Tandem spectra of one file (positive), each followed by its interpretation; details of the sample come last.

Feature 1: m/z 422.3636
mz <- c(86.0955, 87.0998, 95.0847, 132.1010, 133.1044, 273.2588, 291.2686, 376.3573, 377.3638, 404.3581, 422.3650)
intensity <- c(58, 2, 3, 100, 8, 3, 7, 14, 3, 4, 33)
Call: Lipid FA 20:2 amide of leucine (C26H47NO3, [M+H]+), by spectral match. Belongs to N-acyl amide. Observed at 7.2 min.
Peak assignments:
86.0955 C5H12N+
95.0847 C7H11+
132.1010 C6H14NO2+
376.3573 C25H46NO+ (loss of CH2O2)
422.3650 precursor

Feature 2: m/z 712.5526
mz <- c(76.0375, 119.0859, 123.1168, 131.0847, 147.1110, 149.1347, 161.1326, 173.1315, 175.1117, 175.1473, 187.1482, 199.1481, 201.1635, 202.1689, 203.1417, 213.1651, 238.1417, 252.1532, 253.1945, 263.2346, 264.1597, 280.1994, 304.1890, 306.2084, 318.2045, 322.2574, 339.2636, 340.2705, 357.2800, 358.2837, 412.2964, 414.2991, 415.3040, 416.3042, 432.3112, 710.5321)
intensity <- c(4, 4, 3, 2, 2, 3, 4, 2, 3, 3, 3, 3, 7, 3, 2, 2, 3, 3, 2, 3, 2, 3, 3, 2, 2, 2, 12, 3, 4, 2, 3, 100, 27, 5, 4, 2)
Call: Ion C44H74NO6+, likely [M+H]+ of C44H73NO6; structure open. Class: Steroids and steroid derivatives. Estimated probability 0.92. Observed at 8.4 min.
Ranked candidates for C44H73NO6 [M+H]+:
CCCCCC=CCC=CCCCCCCCC(=O)OC1CCC2(C)C(CCC3C2CC(O)C2(C)C(C(C)CCC(=O)NCC(=O)O)CCC32)C1 0.48
something else 0.52
Peak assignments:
161.1326 C12H17+
201.1635 C15H21+
414.2991 C26H40NO3+

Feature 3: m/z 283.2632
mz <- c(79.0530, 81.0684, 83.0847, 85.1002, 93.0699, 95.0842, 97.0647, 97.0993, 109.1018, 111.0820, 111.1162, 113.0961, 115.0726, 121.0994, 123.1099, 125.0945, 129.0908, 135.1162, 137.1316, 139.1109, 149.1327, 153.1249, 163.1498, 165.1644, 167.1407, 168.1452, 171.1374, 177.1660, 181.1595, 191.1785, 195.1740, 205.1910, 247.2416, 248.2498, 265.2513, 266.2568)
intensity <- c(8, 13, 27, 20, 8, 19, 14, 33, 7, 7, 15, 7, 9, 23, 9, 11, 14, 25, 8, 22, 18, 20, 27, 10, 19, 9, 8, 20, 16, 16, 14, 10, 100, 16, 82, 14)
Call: Composition C18H35O2+; not identified further. Estimated probability 1.00. Observed at 5.4 min.
Peak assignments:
79.0530 C6H7+
83.0847 C6H11+
85.1002 C6H13+
93.0699 C7H9+
95.0842 C7H11+
97.0647 C6H9O+
111.1162 C8H15+
113.0961 C7H13O+
125.0945 C8H13O+
129.0908 C7H13O2+
135.1162 C10H15+
137.1316 C10H17+
139.1109 C9H15O+
149.1327 C11H17+
171.1374 C10H19O2+
195.1740 C13H23O+ (loss of C5H12O)
247.2416 C18H31+ (loss of 2 H2O)
265.2513 C18H33O+ (loss of H2O)

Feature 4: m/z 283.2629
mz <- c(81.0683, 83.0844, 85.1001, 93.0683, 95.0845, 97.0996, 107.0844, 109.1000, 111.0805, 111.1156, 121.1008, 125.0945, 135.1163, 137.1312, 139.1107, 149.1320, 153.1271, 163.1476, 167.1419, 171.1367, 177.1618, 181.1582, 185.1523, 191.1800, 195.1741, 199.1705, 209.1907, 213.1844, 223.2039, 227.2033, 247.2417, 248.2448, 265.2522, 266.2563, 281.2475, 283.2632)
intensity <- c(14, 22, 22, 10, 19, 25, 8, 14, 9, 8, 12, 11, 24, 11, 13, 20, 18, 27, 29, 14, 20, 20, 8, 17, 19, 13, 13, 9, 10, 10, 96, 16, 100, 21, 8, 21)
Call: Composition C18H35O2+; not identified further. Estimated probability 1.00. Observed at 5.4 min.
Peak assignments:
83.0844 C6H11+
85.1001 C6H13+
95.0845 C7H11+
107.0844 C8H11+
109.1000 C8H13+
111.0805 C7H11O+
111.1156 C8H15+
121.1008 C9H13+
125.0945 C8H13O+
135.1163 C10H15+
137.1312 C10H17+
139.1107 C9H15O+
149.1320 C11H17+
153.1271 C10H17O+
167.1419 C11H19O+
171.1367 C10H19O2+
181.1582 C12H21O+
185.1523 C11H21O2+ (loss of C7H14)
195.1741 C13H23O+ (loss of C5H12O)
213.1844 C13H25O2+ (loss of C5H10)
223.2039 C15H27O+ (loss of C3H8O)
247.2417 C18H31+ (loss of 2 H2O)
265.2522 C18H33O+ (loss of H2O)
283.2632 precursor

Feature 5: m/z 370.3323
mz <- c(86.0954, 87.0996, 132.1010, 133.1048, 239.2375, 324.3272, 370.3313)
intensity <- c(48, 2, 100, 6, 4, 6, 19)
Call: Ion C22H44NO3+, likely [M+H]+ of C22H43NO3; structure open. Class: Carboxylic acids and derivatives. Estimated probability 0.98. Observed at 6.8 min.
Ranked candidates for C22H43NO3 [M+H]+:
Leu-C16:0, CCCCCCCCCCCCCCCC(=O)NC(CC(C)C)C(=O)O 0.30
N-Palmitoyl isoleucine, CCCCCCCCCCCCCCCC(=O)NC(C(=O)O)C(C)CC 0.09
something else 0.61
Peak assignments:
86.0954 C5H12N+
132.1010 C6H14NO2+
370.3313 precursor

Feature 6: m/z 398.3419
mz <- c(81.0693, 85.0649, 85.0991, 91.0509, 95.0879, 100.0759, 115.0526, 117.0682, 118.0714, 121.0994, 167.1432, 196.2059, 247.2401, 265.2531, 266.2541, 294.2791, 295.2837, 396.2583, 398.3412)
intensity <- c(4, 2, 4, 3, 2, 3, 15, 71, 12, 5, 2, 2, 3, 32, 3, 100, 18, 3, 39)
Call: Unknown. Observed at 8.3 min.

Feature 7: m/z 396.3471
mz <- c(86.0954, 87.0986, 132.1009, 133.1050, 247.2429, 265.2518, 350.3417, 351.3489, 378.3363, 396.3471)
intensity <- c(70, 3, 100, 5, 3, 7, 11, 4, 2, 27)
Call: FA 18:1 amide of leucine, C24H45NO3, [M+H]+ (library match). Compound class: N-acyl amide. Observed at 7.0 min.
Peak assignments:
86.0954 C5H12N+
132.1009 C6H14NO2+
265.2518 C18H33O+
350.3417 C23H44NO+ (loss of CH2O2)
396.3471 precursor

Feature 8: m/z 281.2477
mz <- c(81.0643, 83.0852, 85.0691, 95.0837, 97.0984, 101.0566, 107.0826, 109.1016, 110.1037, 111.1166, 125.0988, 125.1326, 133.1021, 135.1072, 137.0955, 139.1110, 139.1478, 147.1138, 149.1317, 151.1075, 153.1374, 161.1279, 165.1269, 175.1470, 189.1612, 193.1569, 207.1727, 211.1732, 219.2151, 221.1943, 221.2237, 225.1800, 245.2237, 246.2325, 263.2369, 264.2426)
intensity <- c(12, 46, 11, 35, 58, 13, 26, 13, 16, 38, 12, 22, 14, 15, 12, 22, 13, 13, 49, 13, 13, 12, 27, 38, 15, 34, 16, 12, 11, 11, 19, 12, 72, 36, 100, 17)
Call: Composition C18H33O2+; not identified further. Class: Fatty Acyls. Estimated probability 1.00. Observed at 6.6 min.
Peak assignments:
83.0852 C6H11+
109.1016 C8H13+
111.1166 C8H15+
125.1326 C9H17+
137.0955 C9H13O+
139.1110 C9H15O+
139.1478 C10H19+
149.1317 C11H17+
165.1269 C11H17O+
193.1569 C13H21O+ (loss of C5H12O)
207.1727 C14H23O+ (loss of C4H10O)
245.2237 C18H29+ (loss of 2 H2O)
246.2325 C18H30+•
263.2369 C18H31O+ (loss of H2O)

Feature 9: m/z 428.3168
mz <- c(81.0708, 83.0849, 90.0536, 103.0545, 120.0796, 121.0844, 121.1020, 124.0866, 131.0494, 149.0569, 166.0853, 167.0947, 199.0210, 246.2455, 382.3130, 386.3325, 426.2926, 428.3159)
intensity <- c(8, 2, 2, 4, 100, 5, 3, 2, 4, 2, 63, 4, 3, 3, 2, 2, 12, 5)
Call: Tentative: FA 18:2 amide of phenylalanine (C27H41NO3, [M+H]+). The chain is known only by its carbons and double bonds. Belongs to N-acyl amide. Observed at 6.6 min.
Peak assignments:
83.0849 C6H11+
103.0545 C8H7+
120.0796 C8H10N+
131.0494 C9H7O+
166.0853 C9H12NO2+
428.3159 precursor

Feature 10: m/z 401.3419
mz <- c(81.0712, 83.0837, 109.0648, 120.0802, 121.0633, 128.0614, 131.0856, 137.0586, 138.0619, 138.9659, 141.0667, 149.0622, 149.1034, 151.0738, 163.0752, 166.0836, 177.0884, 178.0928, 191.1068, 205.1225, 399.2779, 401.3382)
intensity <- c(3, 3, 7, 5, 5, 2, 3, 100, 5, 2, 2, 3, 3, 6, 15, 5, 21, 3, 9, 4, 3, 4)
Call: Composition C27H45O2+; not identified further. Class: Prenol lipids. Estimated probability 0.99. Observed at 6.8 min.
Ranked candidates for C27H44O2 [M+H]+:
CC(=CCCC1(C)CCc2cc(O)cc(C)c2O1)CCCC(C)CCCC(C)C 0.30
something else 0.70
Peak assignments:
109.0648 C7H9O+
121.0633 C8H9O+
137.0586 C8H9O2+
151.0738 C9H11O2+
163.0752 C10H11O2+
191.1068 C12H15O2+
401.3382 precursor

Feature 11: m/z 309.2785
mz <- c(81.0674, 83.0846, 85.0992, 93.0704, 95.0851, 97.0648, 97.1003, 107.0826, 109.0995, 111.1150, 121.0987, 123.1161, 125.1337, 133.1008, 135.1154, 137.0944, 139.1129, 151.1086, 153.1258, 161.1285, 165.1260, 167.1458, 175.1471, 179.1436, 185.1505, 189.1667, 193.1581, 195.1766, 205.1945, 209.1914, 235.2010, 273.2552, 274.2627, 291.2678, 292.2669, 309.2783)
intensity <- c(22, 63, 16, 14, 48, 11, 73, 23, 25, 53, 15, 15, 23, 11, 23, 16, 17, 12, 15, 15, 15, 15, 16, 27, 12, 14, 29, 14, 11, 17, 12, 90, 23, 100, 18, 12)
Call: Composition C20H37O2+; not identified further. Class: Fatty Acyls. Estimated probability 1.00. Observed at 7.3 min.
Peak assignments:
83.0846 C6H11+
93.0704 C7H9+
95.0851 C7H11+
97.0648 C6H9O+
97.1003 C7H13+
123.1161 C9H15+
133.1008 C10H13+
135.1154 C10H15+
137.0944 C9H13O+
153.1258 C10H17O+
165.1260 C11H17O+
193.1581 C13H21O+
205.1945 C15H25+
273.2552 C20H33+ (loss of 2 H2O)
274.2627 C20H34+•
291.2678 C20H35O+ (loss of H2O)
309.2783 precursor

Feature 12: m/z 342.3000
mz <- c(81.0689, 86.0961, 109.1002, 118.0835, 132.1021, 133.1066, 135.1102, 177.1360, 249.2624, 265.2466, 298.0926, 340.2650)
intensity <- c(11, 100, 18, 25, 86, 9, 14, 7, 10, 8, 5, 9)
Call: C20H39NO3, [M+H]+: Leu-C14:0 or an isomer (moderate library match). CCCCCCCCCCCCCC(=O)NC(CC(C)C)C(=O)O Chain, branch and double-bond positions are not determined. Observed at 6.1 min.
Peak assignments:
81.0689 C6H9+
86.0961 C5H12N+
109.1002 C8H13+
132.1021 C6H14NO2+

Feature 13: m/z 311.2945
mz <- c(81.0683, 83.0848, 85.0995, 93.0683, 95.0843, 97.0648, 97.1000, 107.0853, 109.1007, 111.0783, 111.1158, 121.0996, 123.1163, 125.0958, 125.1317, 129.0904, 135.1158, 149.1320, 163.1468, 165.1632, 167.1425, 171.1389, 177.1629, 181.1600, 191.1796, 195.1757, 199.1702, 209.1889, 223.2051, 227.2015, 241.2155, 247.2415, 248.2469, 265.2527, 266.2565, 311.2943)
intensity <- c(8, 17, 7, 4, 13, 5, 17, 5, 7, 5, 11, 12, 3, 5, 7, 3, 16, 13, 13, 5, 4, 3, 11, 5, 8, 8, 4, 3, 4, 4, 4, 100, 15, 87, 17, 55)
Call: Ion C20H39O2+, likely [M+H]+ of C20H38O2; structure open. Class: Fatty Acyls. Estimated probability 0.98. Observed at 6.9 min.
Peak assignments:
83.0848 C6H11+
95.0843 C7H11+
97.0648 C6H9O+
97.1000 C7H13+
107.0853 C8H11+
109.1007 C8H13+
111.1158 C8H15+
121.0996 C9H13+
125.0958 C8H13O+
125.1317 C9H17+
135.1158 C10H15+
149.1320 C11H17+
163.1468 C12H19+
165.1632 C12H21+
223.2051 C15H27O+ (loss of C5H12O)
241.2155 C15H29O2+ (loss of C5H10)
247.2415 C18H31+ (loss of C2H8O2)
265.2527 C18H33O+ (loss of C2H6O)
311.2943 precursor

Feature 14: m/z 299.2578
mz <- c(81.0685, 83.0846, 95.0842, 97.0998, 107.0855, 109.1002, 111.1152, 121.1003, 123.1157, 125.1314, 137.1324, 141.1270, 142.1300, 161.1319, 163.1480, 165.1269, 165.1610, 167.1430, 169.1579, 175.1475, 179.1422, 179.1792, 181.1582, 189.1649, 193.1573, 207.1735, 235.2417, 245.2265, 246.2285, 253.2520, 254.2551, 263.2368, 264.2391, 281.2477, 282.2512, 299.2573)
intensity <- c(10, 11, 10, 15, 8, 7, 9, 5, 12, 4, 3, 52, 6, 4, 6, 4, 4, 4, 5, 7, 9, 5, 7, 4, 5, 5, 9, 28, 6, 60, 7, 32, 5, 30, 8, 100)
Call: Composition C18H35O3+; not identified further. Class: Fatty Acyls. Estimated probability 1.00. Observed at 5.7 min.
Peak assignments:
81.0685 C6H9+
83.0846 C6H11+
95.0842 C7H11+
97.0998 C7H13+
107.0855 C8H11+
109.1002 C8H13+
121.1003 C9H13+
123.1157 C9H15+
125.1314 C9H17+
137.1324 C10H17+
141.1270 C9H17O+
161.1319 C12H17+
163.1480 C12H19+
167.1430 C11H19O+
169.1579 C11H21O+
179.1792 C13H23+
181.1582 C12H21O+
235.2417 C17H31+ (loss of CH2O2 + H2O)
245.2265 C18H29+ (loss of 3 H2O)
253.2520 C17H33O+ (loss of CH2O2)
263.2368 C18H31O+ (loss of 2 H2O)
281.2477 C18H33O2+ (loss of H2O)
299.2573 precursor

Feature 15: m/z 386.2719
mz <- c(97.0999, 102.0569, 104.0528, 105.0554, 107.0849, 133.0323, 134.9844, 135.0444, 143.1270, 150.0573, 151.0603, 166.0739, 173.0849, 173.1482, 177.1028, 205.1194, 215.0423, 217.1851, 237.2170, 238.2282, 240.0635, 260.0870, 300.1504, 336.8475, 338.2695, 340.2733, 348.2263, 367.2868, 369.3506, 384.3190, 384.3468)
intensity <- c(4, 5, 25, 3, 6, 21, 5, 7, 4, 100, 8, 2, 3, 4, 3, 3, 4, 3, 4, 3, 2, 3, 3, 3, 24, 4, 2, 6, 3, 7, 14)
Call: Ion C21H40NO3S+, likely [M+H]+ of C21H39NO3S; structure open. Class: Carboxylic acids and derivatives. Estimated probability 0.91. Observed at 5.9 min.
Peak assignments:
104.0528 C4H10NS+
107.0849 C8H11+
150.0573 C5H12NO2S+

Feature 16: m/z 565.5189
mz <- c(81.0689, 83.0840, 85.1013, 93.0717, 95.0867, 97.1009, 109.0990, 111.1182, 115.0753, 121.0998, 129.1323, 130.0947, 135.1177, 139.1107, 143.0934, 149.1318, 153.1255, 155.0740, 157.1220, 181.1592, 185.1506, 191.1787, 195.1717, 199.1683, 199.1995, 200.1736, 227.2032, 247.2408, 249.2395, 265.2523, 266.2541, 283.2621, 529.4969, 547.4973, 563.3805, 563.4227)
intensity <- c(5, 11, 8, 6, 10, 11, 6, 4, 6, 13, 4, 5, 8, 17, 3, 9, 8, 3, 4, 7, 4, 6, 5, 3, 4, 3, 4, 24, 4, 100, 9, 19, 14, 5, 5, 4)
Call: Composition C36H69O4+; not identified further. Estimated probability 1.00. Observed at 7.1 min.
Peak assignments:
81.0689 C6H9+
85.1013 C6H13+
97.1009 C7H13+
115.0753 C6H11O2+
121.0998 C9H13+
139.1107 C9H15O+
149.1318 C11H17+
191.1787 C14H23+
247.2408 C18H31+
265.2523 C18H33O+
283.2621 C18H35O2+
529.4969 C36H65O2+ (loss of 2 H2O)

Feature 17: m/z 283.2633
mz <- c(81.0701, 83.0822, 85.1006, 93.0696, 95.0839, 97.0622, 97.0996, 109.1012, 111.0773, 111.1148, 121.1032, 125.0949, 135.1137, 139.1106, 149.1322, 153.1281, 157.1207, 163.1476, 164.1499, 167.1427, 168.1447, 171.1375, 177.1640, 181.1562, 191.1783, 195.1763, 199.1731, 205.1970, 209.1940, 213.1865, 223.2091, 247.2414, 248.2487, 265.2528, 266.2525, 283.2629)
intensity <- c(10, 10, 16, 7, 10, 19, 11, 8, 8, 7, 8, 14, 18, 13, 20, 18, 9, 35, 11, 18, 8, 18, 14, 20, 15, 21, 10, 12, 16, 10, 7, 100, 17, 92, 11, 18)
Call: Composition C18H35O2+; not identified further. Estimated probability 1.00. Observed at 5.4 min.
Peak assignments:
81.0701 C6H9+
85.1006 C6H13+
93.0696 C7H9+
109.1012 C8H13+
125.0949 C8H13O+
139.1106 C9H15O+
149.1322 C11H17+
157.1207 C9H17O2+
167.1427 C11H19O+
171.1375 C10H19O2+
247.2414 C18H31+ (loss of 2 H2O)
265.2528 C18H33O+ (loss of H2O)
283.2629 precursor

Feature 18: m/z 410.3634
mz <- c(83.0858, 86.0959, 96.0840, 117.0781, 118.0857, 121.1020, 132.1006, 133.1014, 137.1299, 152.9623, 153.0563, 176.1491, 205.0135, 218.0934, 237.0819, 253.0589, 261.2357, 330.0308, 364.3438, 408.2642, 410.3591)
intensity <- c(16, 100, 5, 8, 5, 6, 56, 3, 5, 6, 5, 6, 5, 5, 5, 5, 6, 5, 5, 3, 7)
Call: Ion C25H48NO3+, likely [M+H]+ of C25H47NO3; structure open. Class: Carboxylic acids and derivatives. Estimated probability 0.98. Observed at 7.4 min.
Peak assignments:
83.0858 C6H11+
86.0959 C5H12N+
118.0857 C5H12NO2+
132.1006 C6H14NO2+
410.3591 precursor

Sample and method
Sample origin: Homo sapiens
Mass spectrometer: maXis
Study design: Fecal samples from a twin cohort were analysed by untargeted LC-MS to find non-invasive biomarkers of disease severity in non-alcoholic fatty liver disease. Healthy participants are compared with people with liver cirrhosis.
Clinical group: healthy
Material: feces
Extract: methanol-water (1:1)
Method: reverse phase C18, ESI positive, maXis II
Project: twin study
Tags: fecal, NAFLD, twins
